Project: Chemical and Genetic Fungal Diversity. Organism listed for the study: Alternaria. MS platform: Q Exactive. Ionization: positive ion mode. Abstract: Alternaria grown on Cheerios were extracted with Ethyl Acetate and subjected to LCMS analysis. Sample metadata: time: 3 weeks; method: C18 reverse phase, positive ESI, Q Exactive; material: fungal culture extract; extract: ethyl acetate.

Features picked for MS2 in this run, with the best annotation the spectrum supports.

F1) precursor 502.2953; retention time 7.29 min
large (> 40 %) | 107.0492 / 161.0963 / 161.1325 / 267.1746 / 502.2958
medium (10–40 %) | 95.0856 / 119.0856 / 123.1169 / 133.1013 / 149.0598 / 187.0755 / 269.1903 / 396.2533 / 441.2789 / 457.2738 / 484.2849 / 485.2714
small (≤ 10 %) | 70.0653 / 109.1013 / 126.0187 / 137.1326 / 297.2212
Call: Composition C32H40NO4+; not identified further. Possibly formed in the source. (p = 0.98).
Peak formulas, by exact mass: m/z 70.0653 C4H8N+; m/z 95.0856 C7H11+; m/z 107.0492 C7H7O+; m/z 109.1013 C8H13+; m/z 119.0856 C9H11+; m/z 123.1169 C9H15+; m/z 126.0187 C5H4NO3+; m/z 133.1013 C10H13+; m/z 137.1326 C10H17+; m/z 149.0598 C9H9O2+; m/z 161.0963 C11H13O+; m/z 161.1325 C12H17+; m/z 187.0755 C12H11O2+; m/z 267.1746 C19H23O+; m/z 269.1903 C19H25O+; m/z 297.2212 C21H29O+; m/z 396.2533 C25H34NO3+; m/z 441.2789 C31H37O2+ loss of CH3NO2; m/z 457.2738 C31H37O3+ loss of CH3NO; m/z 484.2849 C32H38NO3+ loss of H2O; m/z 502.2958 precursor

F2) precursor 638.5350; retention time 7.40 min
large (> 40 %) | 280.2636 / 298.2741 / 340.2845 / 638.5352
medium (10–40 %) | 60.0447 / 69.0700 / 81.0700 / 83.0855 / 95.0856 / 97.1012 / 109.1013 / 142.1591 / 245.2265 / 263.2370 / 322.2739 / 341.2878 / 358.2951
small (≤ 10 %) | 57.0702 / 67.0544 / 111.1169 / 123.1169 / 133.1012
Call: Best ion formula, uncertain: C38H72NO6+. Another ion of the same compound would help confirm this. (p = 0.89).
Peak formulas, by exact mass: m/z 57.0702 C4H9+; m/z 60.0447 C2H6NO+; m/z 67.0544 C5H7+; m/z 69.0700 C5H9+; m/z 81.0700 C6H9+; m/z 83.0855 C6H11+; m/z 95.0856 C7H11+; m/z 97.1012 C7H13+; m/z 109.1013 C8H13+; m/z 111.1169 C8H15+; m/z 123.1169 C9H15+; m/z 133.1012 C10H13+; m/z 142.1591 C9H20N+; m/z 245.2265 C18H29+; m/z 263.2370 C18H31O+; m/z 280.2636 C18H34NO+; m/z 298.2741 C18H36NO2+; m/z 322.2739 C20H36NO2+; m/z 340.2845 C20H38NO3+; m/z 358.2951 C20H40NO4+; m/z 638.5352 precursor

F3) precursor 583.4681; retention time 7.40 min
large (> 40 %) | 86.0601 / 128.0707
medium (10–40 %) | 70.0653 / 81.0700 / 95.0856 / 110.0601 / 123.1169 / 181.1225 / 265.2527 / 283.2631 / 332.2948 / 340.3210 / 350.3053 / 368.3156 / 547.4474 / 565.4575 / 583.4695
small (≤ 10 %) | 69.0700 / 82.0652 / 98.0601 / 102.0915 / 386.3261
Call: Best ion formula, uncertain: C33H63N2O6+. (p = 0.77).
Peak formulas, by exact mass: m/z 69.0700 C5H9+; m/z 70.0653 C4H8N+; m/z 81.0700 C6H9+; m/z 82.0652 C5H8N+; m/z 86.0601 C4H8NO+; m/z 95.0856 C7H11+; m/z 98.0601 C5H8NO+; m/z 102.0915 C5H12NO+; m/z 110.0601 C6H8NO+; m/z 123.1169 C9H15+; m/z 128.0707 C6H10NO2+; m/z 181.1225 C11H17O2+; m/z 265.2527 C18H33O+; m/z 283.2631 C18H35O2+; m/z 332.2948 C22H38NO+; m/z 340.3210 C21H42NO2+; m/z 350.3053 C22H40NO2+; m/z 368.3156 C22H42NO3+; m/z 386.3261 C22H44NO4+; m/z 547.4474 C33H59N2O4+ loss of 2 H2O; m/z 565.4575 C33H61N2O5+ loss of H2O; m/z 583.4695 precursor

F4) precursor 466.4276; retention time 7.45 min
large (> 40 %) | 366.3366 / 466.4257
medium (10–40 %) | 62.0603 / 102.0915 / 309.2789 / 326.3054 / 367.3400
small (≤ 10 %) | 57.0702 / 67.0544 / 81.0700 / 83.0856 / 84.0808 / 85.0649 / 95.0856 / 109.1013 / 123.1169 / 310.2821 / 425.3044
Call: Likely formula C29H55NO3 ([M+H]+, ion C29H56NO3+). (p = 0.92).
Chance of each structure for C29H55NO3 [M+H]+: CCCCCCCCC=CCCCCCCCC(=O)OCCN1C(C)(C)CC(O)CC1(C)C (in silico): 18%; other: 82%
Peak formulas, by exact mass: m/z 57.0702 C4H9+; m/z 62.0603 C2H8NO+; m/z 67.0544 C5H7+; m/z 81.0700 C6H9+; m/z 83.0856 C6H11+; m/z 84.0808 C5H10N+; m/z 85.0649 C5H9O+; m/z 95.0856 C7H11+; m/z 102.0915 C5H12NO+; m/z 109.1013 C8H13+; m/z 123.1169 C9H15+; m/z 309.2789 C20H37O2+; m/z 326.3054 C20H40NO2+; m/z 366.3366 C23H44NO2+; m/z 466.4257 precursor

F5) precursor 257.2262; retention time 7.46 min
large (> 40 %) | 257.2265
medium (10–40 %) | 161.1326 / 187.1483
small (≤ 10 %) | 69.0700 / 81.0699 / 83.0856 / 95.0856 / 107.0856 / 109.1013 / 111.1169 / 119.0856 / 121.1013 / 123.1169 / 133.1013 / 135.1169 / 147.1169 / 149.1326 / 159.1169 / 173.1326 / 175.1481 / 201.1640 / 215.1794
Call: Composition C19H29+; not identified further. (p = 1.00).
Peak formulas, by exact mass: m/z 69.0700 C5H9+; m/z 81.0699 C6H9+; m/z 83.0856 C6H11+; m/z 95.0856 C7H11+; m/z 107.0856 C8H11+; m/z 109.1013 C8H13+; m/z 111.1169 C8H15+; m/z 119.0856 C9H11+; m/z 121.1013 C9H13+; m/z 123.1169 C9H15+; m/z 133.1013 C10H13+; m/z 135.1169 C10H15+; m/z 147.1169 C11H15+; m/z 149.1326 C11H17+; m/z 159.1169 C12H15+ loss of C7H14; m/z 161.1326 C12H17+ loss of C7H12; m/z 173.1326 C13H17+ loss of C6H12; m/z 175.1481 C13H19+ loss of C6H10; m/z 187.1483 C14H19+ loss of C5H10; m/z 201.1640 C15H21+ loss of C4H8; m/z 215.1794 C16H23+ loss of C3H6; m/z 257.2265 precursor

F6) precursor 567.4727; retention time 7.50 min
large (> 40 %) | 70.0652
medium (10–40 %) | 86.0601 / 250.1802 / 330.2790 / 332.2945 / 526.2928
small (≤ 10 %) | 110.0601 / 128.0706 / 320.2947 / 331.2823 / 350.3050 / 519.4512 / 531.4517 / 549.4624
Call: Best ion formula, uncertain: C33H63N2O5+. (p = 0.81).
Peak formulas, by exact mass: m/z 70.0652 C4H8N+; m/z 86.0601 C4H8NO+; m/z 110.0601 C6H8NO+; m/z 128.0706 C6H10NO2+; m/z 250.1802 C15H24NO2+; m/z 320.2947 C21H38NO+; m/z 332.2945 C22H38NO+; m/z 350.3050 C22H40NO2+; m/z 519.4512 C32H59N2O3+ loss of CH4O2; m/z 531.4517 C33H59N2O3+ loss of 2 H2O; m/z 549.4624 C33H61N2O4+ loss of H2O

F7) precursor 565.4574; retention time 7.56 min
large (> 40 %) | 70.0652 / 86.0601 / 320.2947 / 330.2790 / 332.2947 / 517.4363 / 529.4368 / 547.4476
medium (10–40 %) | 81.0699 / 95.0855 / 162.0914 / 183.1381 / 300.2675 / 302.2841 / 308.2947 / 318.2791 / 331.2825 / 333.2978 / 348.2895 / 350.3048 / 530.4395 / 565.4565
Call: Composition C33H61N2O5+; not identified further. (p = 0.95).
Peak formulas, by exact mass: m/z 70.0652 C4H8N+; m/z 81.0699 C6H9+; m/z 86.0601 C4H8NO+; m/z 95.0855 C7H11+; m/z 162.0914 C10H12NO+; m/z 183.1381 C11H19O2+; m/z 302.2841 C21H36N+; m/z 308.2947 C20H38NO+; m/z 318.2791 C21H36NO+; m/z 320.2947 C21H38NO+; m/z 330.2790 C22H36NO+; m/z 332.2947 C22H38NO+; m/z 348.2895 C22H38NO2+; m/z 350.3048 C22H40NO2+; m/z 517.4363 C32H57N2O3+ loss of CH4O2; m/z 529.4368 C33H57N2O3+ loss of 2 H2O; m/z 547.4476 C33H59N2O4+ loss of H2O; m/z 565.4565 precursor

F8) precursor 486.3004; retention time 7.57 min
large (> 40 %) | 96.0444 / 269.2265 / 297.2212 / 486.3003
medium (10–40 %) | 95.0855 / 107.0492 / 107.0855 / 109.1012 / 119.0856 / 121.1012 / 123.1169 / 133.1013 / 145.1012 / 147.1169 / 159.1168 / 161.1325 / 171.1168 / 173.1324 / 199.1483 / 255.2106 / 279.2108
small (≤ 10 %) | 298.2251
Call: Composition C32H40NO3+; not identified further. Another ion of the same compound would help confirm this. (p = 0.93).
Peak formulas, by exact mass: m/z 95.0855 C7H11+; m/z 96.0444 C5H6NO+; m/z 107.0492 C7H7O+; m/z 107.0855 C8H11+; m/z 109.1012 C8H13+; m/z 119.0856 C9H11+; m/z 121.1012 C9H13+; m/z 123.1169 C9H15+; m/z 133.1013 C10H13+; m/z 145.1012 C11H13+; m/z 147.1169 C11H15+; m/z 159.1168 C12H15+; m/z 161.1325 C12H17+; m/z 171.1168 C13H15+; m/z 173.1324 C13H17+; m/z 199.1483 C15H19+; m/z 255.2106 C19H27+; m/z 269.2265 C20H29+; m/z 279.2108 C21H27+; m/z 297.2212 C21H29O+; m/z 486.3003 precursor
